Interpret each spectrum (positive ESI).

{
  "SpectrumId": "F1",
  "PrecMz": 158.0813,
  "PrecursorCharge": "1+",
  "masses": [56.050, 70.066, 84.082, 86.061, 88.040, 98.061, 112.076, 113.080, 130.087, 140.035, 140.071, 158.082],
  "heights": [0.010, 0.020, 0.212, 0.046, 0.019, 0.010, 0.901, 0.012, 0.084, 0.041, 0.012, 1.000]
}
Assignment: The ion is C7H12NO3+. Observed at 99 s.
Fragment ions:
- 158.082 = C7H12NO3+ precursor
- 130.087 = C6H12NO2+ (CO lost)
- 112.076 = C6H10NO+ (CH2O2 lost)
- 86.061 = C4H8NO+ (C3H4O2 lost)
- 84.082 = C5H10N+ (C2H2O3 lost)

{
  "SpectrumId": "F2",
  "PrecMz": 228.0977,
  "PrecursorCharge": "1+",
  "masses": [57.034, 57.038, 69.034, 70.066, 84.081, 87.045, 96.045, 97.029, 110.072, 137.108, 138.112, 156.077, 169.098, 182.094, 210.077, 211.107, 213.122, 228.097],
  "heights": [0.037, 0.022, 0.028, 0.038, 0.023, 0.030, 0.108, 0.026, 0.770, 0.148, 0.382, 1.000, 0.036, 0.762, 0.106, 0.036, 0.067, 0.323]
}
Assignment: The ion is C9H14N3O4+. Observed at 99 s.
Fragment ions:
- 228.097 = C9H14N3O4+ precursor
- 182.094 = C8H12N3O2+ (CH2O2 lost)
- 156.077 = C6H10N3O2+ (C3H4O2 lost)
- 137.108 = C8H13N2+ (CHNO4 lost)
- 110.072 = C5H8N3+
- 96.045 = C5H6NO+

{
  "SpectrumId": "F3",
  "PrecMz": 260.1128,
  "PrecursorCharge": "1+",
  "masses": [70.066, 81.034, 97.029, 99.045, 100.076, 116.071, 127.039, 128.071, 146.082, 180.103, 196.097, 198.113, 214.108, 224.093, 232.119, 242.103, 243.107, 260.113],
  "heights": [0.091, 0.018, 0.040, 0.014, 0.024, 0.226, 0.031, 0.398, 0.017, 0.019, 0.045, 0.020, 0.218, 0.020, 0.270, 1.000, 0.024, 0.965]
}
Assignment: The ion is C11H18NO6+. Observed at 99 s.
Fragment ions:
- 260.113 = C11H18NO6+ precursor
- 242.103 = C11H16NO5+ (H2O lost)
- 232.119 = C10H18NO5+ (CO lost)
- 214.108 = C10H16NO4+ (CH2O2 lost)
- 196.097 = C10H14NO3+ (CH2O2 + H2O lost)
- 128.071 = C6H10NO2+
- 116.071 = C5H10NO2+
- 97.029 = C5H5O2+
- 70.066 = C4H8N+

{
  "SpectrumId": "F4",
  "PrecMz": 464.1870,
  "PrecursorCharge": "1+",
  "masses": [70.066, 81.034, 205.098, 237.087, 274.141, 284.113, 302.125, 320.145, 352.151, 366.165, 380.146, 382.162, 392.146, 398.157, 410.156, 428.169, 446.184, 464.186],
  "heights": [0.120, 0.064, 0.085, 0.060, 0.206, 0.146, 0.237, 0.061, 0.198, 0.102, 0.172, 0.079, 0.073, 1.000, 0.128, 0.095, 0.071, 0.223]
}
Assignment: Best formula C18H29N3O11 as [M+H]+; not identified further. Observed at 101 s.
Fragment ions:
- 464.186 = C18H30N3O11+ precursor
- 428.169 = C18H26N3O9+ (2 H2O lost)
- 410.156 = C18H24N3O8+ (3 H2O lost)
- 398.157 = C17H24N3O8+ (CH6O3 lost)
- 392.146 = C18H22N3O7+ (H8O4 lost)
- 382.162 = C17H24N3O7+ (CH6O4 lost)
- 380.146 = C17H22N3O7+ (CH8O4 lost)
- 352.151 = C16H22N3O6+
- 302.125 = C13H20NO7+
- 284.113 = C13H18NO6+
- 274.141 = C11H20N3O5+
- 237.087 = C11H13N2O4+
- 205.098 = C11H13N2O2+
- 81.034 = C5H5O+
- 70.066 = C4H8N+

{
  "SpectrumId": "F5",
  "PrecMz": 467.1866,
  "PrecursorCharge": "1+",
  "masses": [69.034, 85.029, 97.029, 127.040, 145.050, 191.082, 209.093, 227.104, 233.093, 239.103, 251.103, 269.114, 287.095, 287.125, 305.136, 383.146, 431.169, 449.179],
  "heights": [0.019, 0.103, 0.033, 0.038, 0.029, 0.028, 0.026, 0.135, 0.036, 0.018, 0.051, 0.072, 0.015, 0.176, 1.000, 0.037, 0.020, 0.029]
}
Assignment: The ion is C18H31N2O12+. Observed at 101 s.
Fragment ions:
- 305.136 = C12H21N2O7+
- 287.125 = C12H19N2O6+
- 269.114 = C12H17N2O5+
- 251.103 = C12H15N2O4+
- 227.104 = C10H15N2O4+
- 85.029 = C4H5O2+

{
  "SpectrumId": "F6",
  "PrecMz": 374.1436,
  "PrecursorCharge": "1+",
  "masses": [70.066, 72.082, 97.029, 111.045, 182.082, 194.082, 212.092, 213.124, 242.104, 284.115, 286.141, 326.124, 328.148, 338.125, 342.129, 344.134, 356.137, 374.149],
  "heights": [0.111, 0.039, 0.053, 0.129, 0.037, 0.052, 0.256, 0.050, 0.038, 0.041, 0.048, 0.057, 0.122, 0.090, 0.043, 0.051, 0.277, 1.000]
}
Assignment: Not annotated. Observed at 102 s.

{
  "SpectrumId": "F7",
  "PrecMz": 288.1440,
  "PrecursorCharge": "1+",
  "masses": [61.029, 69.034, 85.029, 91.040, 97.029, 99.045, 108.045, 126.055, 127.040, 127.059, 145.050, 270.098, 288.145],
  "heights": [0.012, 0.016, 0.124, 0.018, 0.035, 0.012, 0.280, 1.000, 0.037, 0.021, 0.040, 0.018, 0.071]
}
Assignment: The ion is C13H22NO6+. Observed at 102 s.
Fragment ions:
- 288.145 = C13H22NO6+ precursor
- 145.050 = C6H9O4+
- 126.055 = C6H8NO2+
- 108.045 = C6H6NO+
- 85.029 = C4H5O2+

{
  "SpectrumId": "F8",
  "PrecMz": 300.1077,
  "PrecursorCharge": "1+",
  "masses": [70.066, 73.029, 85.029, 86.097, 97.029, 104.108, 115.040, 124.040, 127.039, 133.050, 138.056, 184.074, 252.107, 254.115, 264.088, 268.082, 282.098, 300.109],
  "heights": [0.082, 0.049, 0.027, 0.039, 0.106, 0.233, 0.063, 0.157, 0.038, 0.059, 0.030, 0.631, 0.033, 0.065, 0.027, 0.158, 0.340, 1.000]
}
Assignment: Level 4: C13H18NO7+. Observed at 100 s.
Fragment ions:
- 300.109 = C13H18NO7+ precursor
- 282.098 = C13H16NO6+ (H2O lost)
- 268.082 = C12H14NO6+ (CH4O lost)
- 264.088 = C13H14NO5+ (2 H2O lost)
- 184.074 = C9H12O4+•
- 138.056 = C7H8NO2+
- 133.050 = C5H9O4+
- 127.039 = C6H7O3+
- 124.040 = C6H6NO2+
- 115.040 = C5H7O3+
- 104.108 = C5H14NO+
- 97.029 = C5H5O2+
- 86.097 = C5H12N+
- 85.029 = C4H5O2+
- 73.029 = C3H5O2+
- 70.066 = C4H8N+

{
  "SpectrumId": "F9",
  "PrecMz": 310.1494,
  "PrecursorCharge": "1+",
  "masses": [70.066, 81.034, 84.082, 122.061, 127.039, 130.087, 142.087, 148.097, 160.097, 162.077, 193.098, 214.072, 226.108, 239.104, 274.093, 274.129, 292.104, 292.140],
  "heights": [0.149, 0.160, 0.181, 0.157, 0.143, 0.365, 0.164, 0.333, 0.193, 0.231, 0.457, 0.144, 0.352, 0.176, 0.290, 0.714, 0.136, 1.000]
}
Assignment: Likely formula C12H23NO8 ([M+H]+, ion C12H24NO8+). Likely class: Carboxylic acids and derivatives. Observed at 102 s.
Fragment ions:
- 292.140 = C12H22NO7+ (H2O lost)
- 274.129 = C12H20NO6+ (2 H2O lost)
- 226.108 = C11H16NO4+ (CH8O4 lost)
- 214.072 = C9H12NO5+ (C3H12O3 lost)
- 162.077 = C6H12NO4+
- 160.097 = C7H14NO3+
- 148.097 = C6H14NO3+
- 142.087 = C7H12NO2+
- 130.087 = C6H12NO2+
- 127.039 = C6H7O3+
- 122.061 = C7H8NO+
- 84.082 = C5H10N+
- 81.034 = C5H5O+
- 70.066 = C4H8N+

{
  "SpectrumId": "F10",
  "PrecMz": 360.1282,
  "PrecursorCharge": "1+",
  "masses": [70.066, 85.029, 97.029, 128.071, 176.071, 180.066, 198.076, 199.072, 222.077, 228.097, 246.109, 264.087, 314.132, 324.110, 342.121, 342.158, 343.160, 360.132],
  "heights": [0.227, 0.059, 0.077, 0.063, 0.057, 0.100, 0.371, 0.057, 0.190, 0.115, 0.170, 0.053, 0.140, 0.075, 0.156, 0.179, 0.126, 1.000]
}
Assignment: Ion C15H22NO9+; neutral C15H21NO9, RDBE 6; structure open. Observed at 101 s.
Fragment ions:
- 360.132 = C15H22NO9+ precursor
- 342.121 = C15H20NO8+ (H2O lost)
- 324.110 = C15H18NO7+ (2 H2O lost)
- 222.077 = C11H12NO4+
- 198.076 = C9H12NO4+
- 180.066 = C9H10NO3+
- 176.071 = C10H10NO2+
- 128.071 = C6H10NO2+
- 97.029 = C5H5O2+
- 85.029 = C4H5O2+
- 70.066 = C4H8N+

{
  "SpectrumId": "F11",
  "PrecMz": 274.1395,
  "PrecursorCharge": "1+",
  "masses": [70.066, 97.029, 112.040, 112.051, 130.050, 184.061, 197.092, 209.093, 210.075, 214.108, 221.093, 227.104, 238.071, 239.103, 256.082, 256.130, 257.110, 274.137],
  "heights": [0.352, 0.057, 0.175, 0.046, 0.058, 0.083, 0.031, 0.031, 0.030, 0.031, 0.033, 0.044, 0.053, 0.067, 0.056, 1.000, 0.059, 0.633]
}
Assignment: The ion is C11H20N3O5+. Observed at 101 s.
Fragment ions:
- 256.130 = C11H18N3O4+ (H2O lost)
- 239.103 = C11H15N2O4+ (H2O + NH3 lost)
- 227.104 = C10H15N2O4+ (CH5NO lost)
- 184.061 = C8H10NO4+ (C3H10N2O lost)
- 130.050 = C5H8NO3+
- 112.051 = C4H6N3O+
- 112.040 = C5H6NO2+
- 97.029 = C5H5O2+
- 70.066 = C4H8N+

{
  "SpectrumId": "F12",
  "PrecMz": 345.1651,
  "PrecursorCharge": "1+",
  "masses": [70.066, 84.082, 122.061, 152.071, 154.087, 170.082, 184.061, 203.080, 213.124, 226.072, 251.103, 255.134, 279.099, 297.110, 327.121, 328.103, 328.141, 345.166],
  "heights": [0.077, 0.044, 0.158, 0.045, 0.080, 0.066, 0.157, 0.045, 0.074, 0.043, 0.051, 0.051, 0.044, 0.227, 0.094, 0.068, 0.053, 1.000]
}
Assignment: Tentative composition C15H25N2O7+. Observed at 100 s.
Fragment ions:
- 345.166 = C15H25N2O7+ precursor
- 328.141 = C15H22NO7+ (NH3 lost)
- 297.110 = C13H17N2O6+ (C2H8O lost)
- 279.099 = C13H15N2O5+ (C2H10O2 lost)
- 251.103 = C12H15N2O4+ (C3H10O3 lost)
- 226.072 = C10H12NO5+
- 213.124 = C10H17N2O3+
- 184.061 = C8H10NO4+
- 170.082 = C8H12NO3+
- 154.087 = C8H12NO2+
- 152.071 = C8H10NO2+
- 122.061 = C7H8NO+
- 84.082 = C5H10N+
- 70.066 = C4H8N+

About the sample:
Source given for the study: cereal vinegar sediment (food)
Acquired on: Q Exactive HF-X
Preparation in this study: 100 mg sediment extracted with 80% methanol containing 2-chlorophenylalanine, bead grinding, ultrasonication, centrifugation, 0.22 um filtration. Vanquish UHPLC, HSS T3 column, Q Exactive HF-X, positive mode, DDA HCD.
Extract: 80% methanol
Method: positive mode, HSS T3, Q Exactive HF-X
Material: cereal vinegar sediment
Project: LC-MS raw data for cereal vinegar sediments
Keywords: cereal vinegar sediment, LC-MS
Repository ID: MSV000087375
